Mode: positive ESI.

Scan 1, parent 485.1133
225.0587 3 C11H13O3S+
301.0630 5
485.1116 100 C23H21F3N2NaO3S+ precursor
Result: The ion is C23H21F3N2NaO3S+. Another ion of the same compound would help confirm this. Estimated probability 0.90. RT 8.3 min.

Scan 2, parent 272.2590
86.0603 12 C4H8NO+
100.0754 17 C5H10NO+
118.0838 5
254.2489 100 C16H32NO+ loss of H2O
255.2507 15
256.2606 6
272.2581 19 C16H34NO2+ precursor
Result: C16H34NO2+; most likely C16H33NO2 as [M+H]+. No structure assigned. Estimated probability 0.81. RT 5.9 min.
Structure candidates for C16H33NO2 [M+H]+, most likely first: 11% CCCCCCCCCCCCN1CCOC(O)C1 (in silico) | 89% something else

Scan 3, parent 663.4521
439.2047 35 C26H32O4P+
440.2065 9
441.2139 4
495.2678 100 C30H40O4P+
496.2699 32
497.2685 6
551.3295 75 C34H48O4P+
552.3334 30
553.3356 7
607.3900 40 C38H56O4P+ loss of C4H8
608.3885 18
663.4520 18 C42H64O4P+ precursor
Result: Neutral formula C42H63O4P ([M+H]+); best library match Tris(2,4-di-tert-butylphenyl)phosphate, SMILES CC(C)(C)c1ccc(OP(=O)(Oc2ccc(C(C)(C)C)cc2C(C)(C)C)Oc2ccc(C(C)(C)C)cc2C(C)(C)C)c(C(C)(C)C)c1. Belongs to Organic phosphoric acids and derivatives. RT 11.7 min.

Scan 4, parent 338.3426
69.0692 42 C5H9+
81.0696 36 C6H9+
83.0852 87 C6H11+
86.0597 26 C4H8NO+
93.0696 44 C7H9+
95.0851 66 C7H11+
97.0643 60 C6H9O+
97.1008 98 C7H13+
100.0757 63 C5H10NO+
107.0854 55 C8H11+
109.1011 48 C8H13+
111.0801 52 C7H11O+
111.1171 48 C8H15+
114.0913 62 C6H12NO+
121.1009 72 C9H13+
123.1169 24 C9H15+
125.0961 35 C8H13O+
128.1074 39 C7H14NO+
135.1169 100 C10H15+
139.1119 41 C9H15O+
142.1235 27 C8H16NO+
149.1330 72 C11H17+
153.1274 28 C10H17O+
163.1480 45 C12H19+
296.3315 23 C20H42N+ loss of C2H2O
303.3048 42 C22H39+ loss of H2O + NH3
321.3160 38 C22H41O+ loss of NH3
338.3433 68 C22H44NO+ precursor
Result: The ion is C22H44NO+. Likely class: Fatty Acyls. Estimated probability 1.00. RT 9.7 min.

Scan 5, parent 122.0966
77.0385 2 C6H5+ loss of C2H7N
78.0330 1 C5H4N+ loss of C3H8
79.0539 12 C6H7+ loss of C2H5N
80.0602 2
81.0684 3
93.0578 1
94.0645 1 C6H8N+ loss of C2H4
95.0471 2
105.0461 1
106.0652 22 C7H8N+ loss of CH4
107.0726 15 C7H9N+•
108.0754 2
120.0812 12
122.0962 100 C8H12N+ precursor
Result: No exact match. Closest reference: 3,5-Dimethylpyridine, Cc1cncc(C)c1 ([M+H]+ 108.0808), shifted by +14.0157 (+CH2). (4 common, 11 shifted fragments) Formula C8H11N, [M+H]+. Reads as one more CH2 (methylated form or homolog). The formula is firmer than the structure. RT 13.2 min.

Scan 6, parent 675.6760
95.0855 4 C7H11+
97.1003 7 C7H13+
109.1009 6 C8H13+
111.1169 5 C8H15+
114.0905 5 C6H12NO+
128.1064 4 C7H14NO+
135.1161 6 C10H15+
149.1327 8 C11H17+
163.1476 5 C12H19+
198.1861 4 C12H24NO+
212.2014 4 C13H26NO+
303.3055 16 C22H39+
321.3163 31 C22H41O+
322.3204 7
338.3423 100 C22H44NO+
339.3466 29
Result: The ion is C44H87N2O2+. Likely class: Fatty Acyls. Estimated probability 0.99. RT 9.7 min.

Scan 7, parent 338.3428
69.0695 19 C5H9+
81.0701 27 C6H9+
83.0851 100 C6H11+
85.0998 26
86.0598 27 C4H8NO+
93.0699 26 C7H9+
95.0867 59
97.0642 61 C6H9O+
97.1012 87 C7H13+
100.0747 28 C5H10NO+
107.0851 42 C8H11+
109.1006 31 C8H13+
111.0812 46 C7H11O+
111.1166 45 C8H15+
114.0912 43 C6H12NO+
121.1010 67 C9H13+
125.0959 39 C8H13O+
128.1062 37 C7H14NO+
135.1167 64 C10H15+
139.1123 29 C9H15O+
142.1231 22 C8H16NO+
149.1329 76 C11H17+
153.1271 22 C10H17O+
156.1385 30 C9H18NO+
163.1484 35 C12H19+
303.3043 28 C22H39+ loss of H2O + NH3
321.3167 27 C22H41O+ loss of NH3
338.3423 64 C22H44NO+ precursor
Result: [M+H]+ of FA 22:1 amide, C22H43NO; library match, given at the level the spectrum supports. RT 10.9 min.

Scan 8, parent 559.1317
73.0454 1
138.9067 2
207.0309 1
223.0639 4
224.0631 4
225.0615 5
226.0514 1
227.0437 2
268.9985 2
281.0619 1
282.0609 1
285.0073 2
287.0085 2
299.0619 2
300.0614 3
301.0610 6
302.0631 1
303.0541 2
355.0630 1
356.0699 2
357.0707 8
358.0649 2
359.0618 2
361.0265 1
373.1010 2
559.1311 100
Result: Unknown. RT 8.9 min.

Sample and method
Instrument: maXis
Sample: run type: blank
Dataset: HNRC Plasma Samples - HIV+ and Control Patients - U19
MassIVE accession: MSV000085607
